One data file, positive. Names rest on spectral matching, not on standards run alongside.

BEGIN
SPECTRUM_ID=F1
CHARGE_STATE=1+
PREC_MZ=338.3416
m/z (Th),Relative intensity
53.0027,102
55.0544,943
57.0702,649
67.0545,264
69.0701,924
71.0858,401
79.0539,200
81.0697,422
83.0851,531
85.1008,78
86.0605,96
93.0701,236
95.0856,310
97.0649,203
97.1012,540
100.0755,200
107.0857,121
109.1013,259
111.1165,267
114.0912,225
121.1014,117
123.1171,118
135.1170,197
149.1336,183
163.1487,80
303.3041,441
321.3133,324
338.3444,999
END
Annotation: C22H43NO, seen as [M+H]+: FA 22:1 amide. Compound class: fatty acid amide. tR 222 s.
Annotated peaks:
- 55.0544: C4H7+
- 57.0702: C4H9+
- 67.0545: C5H7+
- 69.0701: C5H9+
- 71.0858: C5H11+
- 79.0539: C6H7+
- 81.0697: C6H9+
- 83.0851: C6H11+
- 85.1008: C6H13+
- 86.0605: C4H8NO+
- 93.0701: C7H9+
- 95.0856: C7H11+
- 97.0649: C6H9O+
- 97.1012: C7H13+
- 100.0755: C5H10NO+
- 107.0857: C8H11+
- 109.1013: C8H13+
- 111.1165: C8H15+
- 114.0912: C6H12NO+
- 121.1014: C9H13+
- 123.1171: C9H15+
- 135.1170: C10H15+
- 149.1336: C11H17+
- 163.1487: C12H19+
- 303.3041: C22H39+
- 338.3444: precursor

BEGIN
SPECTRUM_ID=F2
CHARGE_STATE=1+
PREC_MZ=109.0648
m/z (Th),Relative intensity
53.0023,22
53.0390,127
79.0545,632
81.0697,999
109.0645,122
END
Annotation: Tentative: Benzyl alcohol (C7H8O, [M+H]+), OCc1ccccc1, or a close isomer. Class: Benzene and substituted derivatives. tR 260 s.
Annotated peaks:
- 53.0390: C4H5+
- 79.0545: C6H7+
- 81.0697: C6H9+
- 109.0645: precursor

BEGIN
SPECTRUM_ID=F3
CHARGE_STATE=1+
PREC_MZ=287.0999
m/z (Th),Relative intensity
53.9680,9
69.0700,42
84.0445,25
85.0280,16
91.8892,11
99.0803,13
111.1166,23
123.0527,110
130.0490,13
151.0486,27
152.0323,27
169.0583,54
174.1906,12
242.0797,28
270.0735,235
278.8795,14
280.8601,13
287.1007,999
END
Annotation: Level 3: C13H16N2O4 | [M+Na]+ | Phenylacetylglutamine or isomer | c1(CC(=O)NC(CCC(N)=O)C(=O)O)ccccc1. (Organic acids and derivatives / Carboxylic acids and derivatives). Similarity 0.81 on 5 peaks. tR 260 s.
Annotated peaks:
- 123.0527: C4H8N2NaO+
- 151.0486: C5H8N2NaO2+
- 152.0323: C5H7NNaO3+
- 169.0583: C5H10N2NaO3+
- 270.0735: C13H13NNaO4+
- 287.1007: precursor

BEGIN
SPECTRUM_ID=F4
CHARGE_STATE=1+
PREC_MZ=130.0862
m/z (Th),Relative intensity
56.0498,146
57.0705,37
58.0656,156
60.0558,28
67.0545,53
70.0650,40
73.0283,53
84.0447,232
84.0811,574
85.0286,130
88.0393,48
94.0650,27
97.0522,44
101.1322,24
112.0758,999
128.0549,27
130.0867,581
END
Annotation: Tentative: N,N-Dimethylacetoacetamide (C6H11NO2, [M+H]+), CC(=O)CC(=O)N(C)C, or a close isomer. (Lipids and lipid-like molecules / Fatty Acyls). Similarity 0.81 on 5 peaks. tR 323 s.
Annotated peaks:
- 56.0498: C3H6N+
- 70.0650: C4H8N+
- 84.0811: C5H10N+
- 85.0286: C4H5O2+
- 112.0758: C6H10NO+
- 130.0867: precursor

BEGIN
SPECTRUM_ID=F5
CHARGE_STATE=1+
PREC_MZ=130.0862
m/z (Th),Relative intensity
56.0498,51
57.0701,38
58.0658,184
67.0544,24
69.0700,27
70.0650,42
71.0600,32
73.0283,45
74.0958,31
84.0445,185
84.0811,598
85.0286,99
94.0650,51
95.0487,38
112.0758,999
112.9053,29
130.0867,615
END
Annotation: Tentative: N,N-Dimethylacetoacetamide (C6H11NO2, [M+H]+), CC(=O)CC(=O)N(C)C, or a close isomer. (Fatty Acyls). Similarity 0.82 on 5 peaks. tR 356 s.
Annotated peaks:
- 56.0498: C3H6N+
- 70.0650: C4H8N+
- 84.0811: C5H10N+
- 85.0286: C4H5O2+
- 112.0758: C6H10NO+
- 130.0867: precursor

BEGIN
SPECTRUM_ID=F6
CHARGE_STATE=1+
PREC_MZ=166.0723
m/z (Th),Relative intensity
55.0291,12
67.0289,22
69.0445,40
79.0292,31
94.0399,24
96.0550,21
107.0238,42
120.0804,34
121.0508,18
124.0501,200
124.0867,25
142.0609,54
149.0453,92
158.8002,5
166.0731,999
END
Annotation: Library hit: 7-MeG; C6H7N5O; [M+H]+; Cn1cnc2[nH]c(=N)nc(O)c21. Class: Organoheterocyclic compounds / Imidazopyrimidines. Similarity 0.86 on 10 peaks. tR 538 s.
Annotated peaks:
- 55.0291: C2H3N2+
- 67.0289: C3H3N2+
- 69.0445: C3H5N2+
- 79.0292: C4H3N2+
- 94.0399: C4H4N3+
- 96.0550: C4H6N3+
- 107.0238: C5H3N2O+
- 121.0508: C5H5N4+
- 124.0501: C5H6N3O+
- 149.0453: C6H5N4O+
- 166.0731: precursor

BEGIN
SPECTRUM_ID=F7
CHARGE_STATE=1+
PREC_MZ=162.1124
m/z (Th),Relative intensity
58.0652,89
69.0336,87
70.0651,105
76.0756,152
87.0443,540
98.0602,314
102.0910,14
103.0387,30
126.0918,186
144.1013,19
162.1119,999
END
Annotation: C7H15NO3, [M+H]+: CC(CO)NCCCC(=O)O or an isomer (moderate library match). The isomer CC(CO)NC(C)(C)C(=O)O fits about as well. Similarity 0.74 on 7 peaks. tR 678 s.
Annotated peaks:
- 58.0652: C3H8N+
- 69.0336: C4H5O+
- 76.0756: C3H10NO+
- 87.0443: C4H7O2+
- 102.0910: C5H12NO+
- 126.0918: C7H12NO+
- 144.1013: C7H14NO2+
- 162.1119: precursor

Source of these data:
Species: Homo sapiens
MS platform: Q Exactive
Study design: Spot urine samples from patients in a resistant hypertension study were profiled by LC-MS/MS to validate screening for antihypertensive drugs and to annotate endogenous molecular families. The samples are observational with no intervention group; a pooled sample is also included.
Sample: method: pHILIC, Q Exactive, positive mode MS/MS; smoking: NonSmoker; clinical group: resistant hypertension patients; extract: chloroform/methanol/water (1:3:1); material: urine
Title: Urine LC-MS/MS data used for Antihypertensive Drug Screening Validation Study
